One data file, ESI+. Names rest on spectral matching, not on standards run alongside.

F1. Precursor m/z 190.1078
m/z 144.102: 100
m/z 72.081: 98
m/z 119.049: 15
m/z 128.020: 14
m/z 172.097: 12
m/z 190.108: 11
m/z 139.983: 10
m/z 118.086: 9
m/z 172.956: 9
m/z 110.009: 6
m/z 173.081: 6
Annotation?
Composition C8H16NO4+; not identified further. Confidence 1.00. tR 106 s.

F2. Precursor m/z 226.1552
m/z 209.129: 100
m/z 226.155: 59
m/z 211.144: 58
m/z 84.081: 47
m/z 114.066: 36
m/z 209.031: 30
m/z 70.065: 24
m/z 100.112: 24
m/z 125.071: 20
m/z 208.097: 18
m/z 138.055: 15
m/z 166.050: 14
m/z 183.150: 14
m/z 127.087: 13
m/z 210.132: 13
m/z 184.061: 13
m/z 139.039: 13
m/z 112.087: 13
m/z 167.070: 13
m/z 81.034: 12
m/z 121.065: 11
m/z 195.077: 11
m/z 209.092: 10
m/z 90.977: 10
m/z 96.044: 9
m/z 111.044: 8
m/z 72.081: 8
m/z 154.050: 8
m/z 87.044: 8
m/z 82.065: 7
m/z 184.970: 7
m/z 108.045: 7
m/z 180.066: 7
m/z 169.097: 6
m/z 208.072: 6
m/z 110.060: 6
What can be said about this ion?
Ion C11H20N3O2+, likely [M+H]+ of C11H19N3O2; structure open. Confidence 0.72. tR 22 s.
Possible structures for C11H19N3O2 [M+H]+ (probability): NCCCCC1NC(=O)C2CCCN2C1=O (32%); other (68%)

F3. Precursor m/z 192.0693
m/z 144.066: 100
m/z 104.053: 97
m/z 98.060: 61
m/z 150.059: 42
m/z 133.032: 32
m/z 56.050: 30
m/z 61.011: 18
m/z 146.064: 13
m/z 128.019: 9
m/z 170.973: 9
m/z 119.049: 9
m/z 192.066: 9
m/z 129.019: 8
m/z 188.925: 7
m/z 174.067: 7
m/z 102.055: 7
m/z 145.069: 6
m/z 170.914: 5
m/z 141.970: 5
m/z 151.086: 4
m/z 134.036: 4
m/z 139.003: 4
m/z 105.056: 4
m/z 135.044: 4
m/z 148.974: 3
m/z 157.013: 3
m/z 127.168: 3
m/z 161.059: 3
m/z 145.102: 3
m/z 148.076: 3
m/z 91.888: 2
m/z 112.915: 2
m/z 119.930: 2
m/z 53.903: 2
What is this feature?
Level 2: N-acetyl-dl-methionine | C7H13NO3S | [M+H]+ | CSCCC(N=C(C)O)C(=O)O Ambiguous: CCCC(=O)NC(CS)C(=O)O fits too. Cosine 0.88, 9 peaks. tR 65 s.

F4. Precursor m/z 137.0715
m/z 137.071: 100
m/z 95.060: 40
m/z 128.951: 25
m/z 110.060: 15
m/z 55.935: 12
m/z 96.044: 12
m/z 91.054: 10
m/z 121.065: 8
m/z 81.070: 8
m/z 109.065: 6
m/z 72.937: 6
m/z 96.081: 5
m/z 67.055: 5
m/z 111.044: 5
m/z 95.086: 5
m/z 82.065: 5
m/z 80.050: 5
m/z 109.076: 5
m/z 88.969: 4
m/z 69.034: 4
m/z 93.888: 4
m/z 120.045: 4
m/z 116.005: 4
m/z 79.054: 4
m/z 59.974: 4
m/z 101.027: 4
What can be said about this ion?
Composition C7H9N2O+; not identified further. Confidence 0.91. tR 62 s.

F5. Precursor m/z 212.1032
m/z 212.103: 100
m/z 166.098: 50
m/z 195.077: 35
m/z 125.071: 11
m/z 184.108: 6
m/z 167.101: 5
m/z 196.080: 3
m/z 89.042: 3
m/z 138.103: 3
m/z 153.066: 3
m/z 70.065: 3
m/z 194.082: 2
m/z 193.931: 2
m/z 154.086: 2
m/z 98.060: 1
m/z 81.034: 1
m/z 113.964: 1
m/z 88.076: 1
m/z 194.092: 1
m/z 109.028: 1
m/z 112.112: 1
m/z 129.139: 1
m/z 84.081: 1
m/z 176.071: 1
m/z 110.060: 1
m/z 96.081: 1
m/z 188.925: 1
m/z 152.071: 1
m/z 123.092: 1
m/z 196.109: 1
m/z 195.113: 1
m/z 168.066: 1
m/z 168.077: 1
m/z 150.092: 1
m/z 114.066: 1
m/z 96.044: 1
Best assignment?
Ion C9H14N3O3+, likely [M+H]+ of C9H13N3O3; structure open. Class: Carboxylic acids and derivatives. Confidence 0.70. tR 23 s.

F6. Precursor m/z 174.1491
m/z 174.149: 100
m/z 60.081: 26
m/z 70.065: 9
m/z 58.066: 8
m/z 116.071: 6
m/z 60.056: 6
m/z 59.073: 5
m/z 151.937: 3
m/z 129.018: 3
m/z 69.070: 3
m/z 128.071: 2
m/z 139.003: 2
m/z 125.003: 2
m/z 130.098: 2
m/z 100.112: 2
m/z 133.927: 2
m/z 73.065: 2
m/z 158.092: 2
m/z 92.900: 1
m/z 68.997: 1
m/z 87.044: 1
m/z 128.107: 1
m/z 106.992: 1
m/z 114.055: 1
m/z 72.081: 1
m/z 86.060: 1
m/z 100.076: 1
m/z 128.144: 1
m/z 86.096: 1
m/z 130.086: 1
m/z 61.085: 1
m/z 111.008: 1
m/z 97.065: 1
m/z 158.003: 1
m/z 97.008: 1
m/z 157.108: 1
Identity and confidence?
Composition C9H20NO2+; not identified further. Confidence 0.99. tR 26 s.

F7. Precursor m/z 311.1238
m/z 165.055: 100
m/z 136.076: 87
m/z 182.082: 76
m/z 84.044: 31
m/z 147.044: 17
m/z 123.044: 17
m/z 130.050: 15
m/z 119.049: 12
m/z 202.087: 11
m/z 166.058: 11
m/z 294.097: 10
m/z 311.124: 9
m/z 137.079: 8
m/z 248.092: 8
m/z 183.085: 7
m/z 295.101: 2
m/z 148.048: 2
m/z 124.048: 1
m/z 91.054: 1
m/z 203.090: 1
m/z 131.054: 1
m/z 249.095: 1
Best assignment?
C14H18N2O6, seen as [M+H]+. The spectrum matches Glutamyltyrosine, NC(CCC(O)=NC(Cc1ccc(O)cc1)C(=O)O)C(=O)O (MSI level 2). Regioisomers cannot be ruled out by MS2. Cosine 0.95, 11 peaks. tR 34 s.

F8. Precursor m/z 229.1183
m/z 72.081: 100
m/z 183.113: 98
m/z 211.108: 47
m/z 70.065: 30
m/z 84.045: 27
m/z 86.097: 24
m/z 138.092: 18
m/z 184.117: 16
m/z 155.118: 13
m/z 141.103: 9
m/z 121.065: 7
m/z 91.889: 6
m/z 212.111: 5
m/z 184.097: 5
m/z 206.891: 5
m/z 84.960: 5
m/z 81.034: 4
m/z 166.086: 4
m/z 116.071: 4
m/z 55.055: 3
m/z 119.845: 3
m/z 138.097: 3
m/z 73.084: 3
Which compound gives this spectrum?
Ion C10H17N2O4+, likely [M+H]+ of C10H16N2O4; structure open. Class: Carboxylic acids and derivatives. Confidence 0.95. tR 51 s.
Possible structures for C10H16N2O4 [M+H]+ (probability): 3-(3,6-dioxo-5-propan-2-ylpiperazin-2-yl)propanoic acid, CC(C)C1NC(=O)C(CCC(=O)O)NC1=O (48%); Pyroglutamylvaline, CC(C)C(NC(=O)C1CCC(=O)N1)C(=O)O (8%); other (44%)

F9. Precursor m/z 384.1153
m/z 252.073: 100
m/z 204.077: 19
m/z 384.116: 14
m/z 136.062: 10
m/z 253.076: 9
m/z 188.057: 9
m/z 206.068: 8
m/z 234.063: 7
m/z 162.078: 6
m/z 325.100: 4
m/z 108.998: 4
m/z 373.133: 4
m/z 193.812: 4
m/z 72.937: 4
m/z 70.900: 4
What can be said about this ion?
Tentative: S-N6-succinyladenosine (C14H17N5O8, [M+H]+), C(CC(=O)O)(Nc1ncnc2c1ncn2C1OC(CO)C(O)C1O)C(=O)O, or a close isomer. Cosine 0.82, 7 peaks. tR 41 s.

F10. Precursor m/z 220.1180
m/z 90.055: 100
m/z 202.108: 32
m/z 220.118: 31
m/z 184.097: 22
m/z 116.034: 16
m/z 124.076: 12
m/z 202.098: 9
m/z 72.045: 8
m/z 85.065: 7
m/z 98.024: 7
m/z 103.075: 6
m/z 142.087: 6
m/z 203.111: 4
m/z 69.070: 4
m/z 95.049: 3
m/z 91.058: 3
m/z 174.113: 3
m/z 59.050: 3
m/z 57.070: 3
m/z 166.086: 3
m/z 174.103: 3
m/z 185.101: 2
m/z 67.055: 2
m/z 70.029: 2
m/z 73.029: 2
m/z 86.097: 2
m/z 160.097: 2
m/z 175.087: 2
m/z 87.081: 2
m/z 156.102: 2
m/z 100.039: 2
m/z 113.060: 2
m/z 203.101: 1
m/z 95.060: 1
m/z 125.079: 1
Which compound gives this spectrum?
Neutral formula C9H17NO5 ([M+H]+); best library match pantothenic acid, SMILES CC(C)(CO)C(O)C(=O)NCCC(=O)O. Isomers are not excluded. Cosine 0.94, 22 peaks. tR 35 s.

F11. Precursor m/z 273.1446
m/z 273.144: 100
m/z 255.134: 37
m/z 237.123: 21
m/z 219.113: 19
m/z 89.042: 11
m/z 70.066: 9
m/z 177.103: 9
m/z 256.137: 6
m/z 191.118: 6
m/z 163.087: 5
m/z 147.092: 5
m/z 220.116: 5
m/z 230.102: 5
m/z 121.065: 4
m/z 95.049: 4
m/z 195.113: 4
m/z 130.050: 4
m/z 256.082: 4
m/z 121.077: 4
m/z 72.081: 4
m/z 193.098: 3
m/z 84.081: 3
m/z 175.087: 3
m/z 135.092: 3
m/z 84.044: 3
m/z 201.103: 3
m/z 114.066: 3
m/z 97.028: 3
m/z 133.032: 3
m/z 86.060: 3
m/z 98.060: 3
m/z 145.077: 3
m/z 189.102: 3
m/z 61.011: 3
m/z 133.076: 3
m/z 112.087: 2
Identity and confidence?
Ion C12H21N2O5+, likely [M+H]+ of C12H20N2O5; structure open. Confidence 0.94. tR 25 s.
Possible structures for C12H20N2O5 [M+H]+ (probability): 4-[5-(3,4-dihydroxybutyl)pyrazin-2-yl]butane-1,2,3-triol, OCC(O)CCc1cnc(CC(O)C(O)CO)cn1 (22%); 1-[6-(4-hydroxybutyl)pyrazin-2-yl]butane-1,2,3,4-tetrol, OCCCCc1cncc(C(O)C(O)C(O)CO)n1 (6%); 4-[6-(2,3-dihydroxybutyl)pyrazin-2-yl]butane-1,2,3-triol, CC(O)C(O)Cc1cncc(CC(O)C(O)CO)n1 (4%); 4-[5-(2,3-dihydroxybutyl)pyrazin-2-yl]butane-1,2,3-triol, CC(O)C(O)Cc1cnc(CC(O)C(O)CO)cn1 (3%); other (65%)

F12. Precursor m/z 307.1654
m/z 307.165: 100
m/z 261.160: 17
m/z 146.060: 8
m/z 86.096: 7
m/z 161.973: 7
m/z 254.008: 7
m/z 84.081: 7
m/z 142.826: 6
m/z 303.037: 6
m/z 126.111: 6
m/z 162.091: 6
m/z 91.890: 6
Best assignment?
Composition C16H23N2O4+; not identified further. Confidence 0.91. tR 47 s.

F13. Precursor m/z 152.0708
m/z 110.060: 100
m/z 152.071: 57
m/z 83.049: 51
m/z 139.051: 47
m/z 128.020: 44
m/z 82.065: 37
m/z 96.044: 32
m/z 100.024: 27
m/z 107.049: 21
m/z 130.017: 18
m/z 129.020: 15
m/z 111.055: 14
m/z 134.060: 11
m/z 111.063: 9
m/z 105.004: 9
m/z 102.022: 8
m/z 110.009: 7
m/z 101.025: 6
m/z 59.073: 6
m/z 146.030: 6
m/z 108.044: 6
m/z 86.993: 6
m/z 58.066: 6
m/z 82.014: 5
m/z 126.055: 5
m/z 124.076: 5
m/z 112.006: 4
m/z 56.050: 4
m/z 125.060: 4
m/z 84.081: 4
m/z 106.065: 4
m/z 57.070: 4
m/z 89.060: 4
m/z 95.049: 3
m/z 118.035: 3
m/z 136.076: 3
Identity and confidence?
Composition C8H10NO2+; not identified further. Confidence 0.99. tR 35 s.
Possible structures for C8H9NO2 [M+H]+ (probability): Acetaminophen, CC(=O)Nc1ccc(O)cc1 (18%); N-[(E)-2-(furan-3-yl)ethenyl]acetamide, CC(=O)NC=Cc1ccoc1 (9%); other (73%)

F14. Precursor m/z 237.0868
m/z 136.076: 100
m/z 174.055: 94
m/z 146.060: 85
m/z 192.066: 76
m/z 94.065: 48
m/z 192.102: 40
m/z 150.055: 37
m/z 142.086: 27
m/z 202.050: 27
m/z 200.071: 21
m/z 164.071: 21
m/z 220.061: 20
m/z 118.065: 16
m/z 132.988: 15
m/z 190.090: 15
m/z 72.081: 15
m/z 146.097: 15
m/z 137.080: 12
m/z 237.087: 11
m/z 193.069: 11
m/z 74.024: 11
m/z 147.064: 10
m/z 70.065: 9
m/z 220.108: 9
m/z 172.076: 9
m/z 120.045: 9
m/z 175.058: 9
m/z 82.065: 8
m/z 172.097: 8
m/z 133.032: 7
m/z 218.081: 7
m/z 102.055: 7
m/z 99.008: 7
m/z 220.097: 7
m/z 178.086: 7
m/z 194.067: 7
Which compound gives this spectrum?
C11H12N2O4, [M+H]+: Formylkynurenine or an isomer (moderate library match). NC(CC(=O)c1ccccc1NC=O)C(=O)O. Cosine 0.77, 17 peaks. tR 33 s.

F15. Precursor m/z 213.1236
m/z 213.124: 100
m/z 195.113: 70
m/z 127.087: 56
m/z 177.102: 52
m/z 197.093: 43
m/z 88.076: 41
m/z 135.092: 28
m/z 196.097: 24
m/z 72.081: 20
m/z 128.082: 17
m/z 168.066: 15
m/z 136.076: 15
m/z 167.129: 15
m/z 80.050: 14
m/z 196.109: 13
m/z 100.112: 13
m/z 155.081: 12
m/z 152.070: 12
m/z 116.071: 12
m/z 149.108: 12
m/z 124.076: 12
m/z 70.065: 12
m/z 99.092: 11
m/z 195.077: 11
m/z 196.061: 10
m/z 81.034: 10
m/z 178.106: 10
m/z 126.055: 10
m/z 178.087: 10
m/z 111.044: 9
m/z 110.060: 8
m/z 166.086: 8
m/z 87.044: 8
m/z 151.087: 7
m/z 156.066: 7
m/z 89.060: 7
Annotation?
Ion C10H17N2O3+, likely [M+H]+ of C10H16N2O3; structure open. Confidence 0.82. tR 34 s.
Possible structures for C10H16N2O3 [M+H]+ (probability): 4-hydroxy-3-(morpholine-4-carboximidoyl)pent-3-en-2-one, CC(=O)C(C(=N)N1CCOCC1)=C(C)O (6%); NCCCC(NCc1ccco1)C(=O)O (5%); other (89%)

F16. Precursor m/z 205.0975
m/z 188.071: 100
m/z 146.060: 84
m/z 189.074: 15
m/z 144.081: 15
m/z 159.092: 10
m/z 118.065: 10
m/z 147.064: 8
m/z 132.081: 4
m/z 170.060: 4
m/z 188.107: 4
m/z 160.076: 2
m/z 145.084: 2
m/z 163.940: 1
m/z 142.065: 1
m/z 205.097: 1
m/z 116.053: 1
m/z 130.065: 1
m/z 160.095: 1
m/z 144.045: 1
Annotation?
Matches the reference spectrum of Tryptophan. Formula C11H12N2O2, ion [M+H]+, structure NC(Cc1c[nH]c2ccccc12)C(=O)O. The isomer O=C(O)CNCc1c[nH]c2ccccc12 fits about as well. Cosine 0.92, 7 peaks. tR 68 s.

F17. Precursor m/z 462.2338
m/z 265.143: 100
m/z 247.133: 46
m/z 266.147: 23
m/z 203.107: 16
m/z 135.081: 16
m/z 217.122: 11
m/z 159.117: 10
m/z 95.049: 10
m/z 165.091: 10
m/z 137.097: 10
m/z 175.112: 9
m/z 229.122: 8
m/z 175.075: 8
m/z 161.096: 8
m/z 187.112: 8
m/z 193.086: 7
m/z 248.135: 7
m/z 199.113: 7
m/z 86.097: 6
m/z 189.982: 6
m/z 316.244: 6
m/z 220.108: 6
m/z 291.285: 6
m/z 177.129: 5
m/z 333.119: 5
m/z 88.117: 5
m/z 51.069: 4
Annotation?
Ion C21H36NO10+, likely [M+NH4]+ of C21H32O10; structure open. Class: Prenol lipids. Confidence 0.95. tR 108 s.
Possible structures for C21H32O10 [M+NH4]+ (probability): dihydrophaseic acid 4-O-glucoside, CC(C=CC1(O)C2(C)COC1(C)CC(OC1OC(CO)C(O)C(O)C1O)C2)=CC(=O)O (26%); CC1C2(OC3OC(CO)C(O)C(O)C3O)CC34CC(=O)OC3(CC(O)C4C)C1(C)CO2 (5%); other (69%)

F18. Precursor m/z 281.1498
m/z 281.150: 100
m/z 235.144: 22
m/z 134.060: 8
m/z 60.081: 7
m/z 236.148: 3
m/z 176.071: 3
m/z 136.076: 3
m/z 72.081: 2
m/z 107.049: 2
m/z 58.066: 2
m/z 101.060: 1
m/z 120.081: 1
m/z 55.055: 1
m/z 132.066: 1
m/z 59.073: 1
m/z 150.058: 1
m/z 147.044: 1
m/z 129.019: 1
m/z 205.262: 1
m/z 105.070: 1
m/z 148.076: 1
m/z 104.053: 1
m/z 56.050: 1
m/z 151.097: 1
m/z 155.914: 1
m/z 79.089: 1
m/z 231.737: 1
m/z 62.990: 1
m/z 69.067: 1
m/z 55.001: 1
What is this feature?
Best ion formula, uncertain: C14H21N2O4+. Class: Carboxylic acids and derivatives. Confidence 0.90. tR 38 s.
Possible structures for C14H20N2O4 [M+H]+ (probability): CCC(C)C(N=Cc1c(CO)cnc(C)c1O)C(=O)O (16%); Val-Tyr, CC(C)C(N)C(=O)NC(Cc1ccc(O)cc1)C(=O)O (3%); other (81%)

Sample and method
Source: Mus musculus
Instrument: Q Exactive
Sample metadata: a blank or control run
Material: feces
Dataset: Mono-Colonized GF Reporter Mice
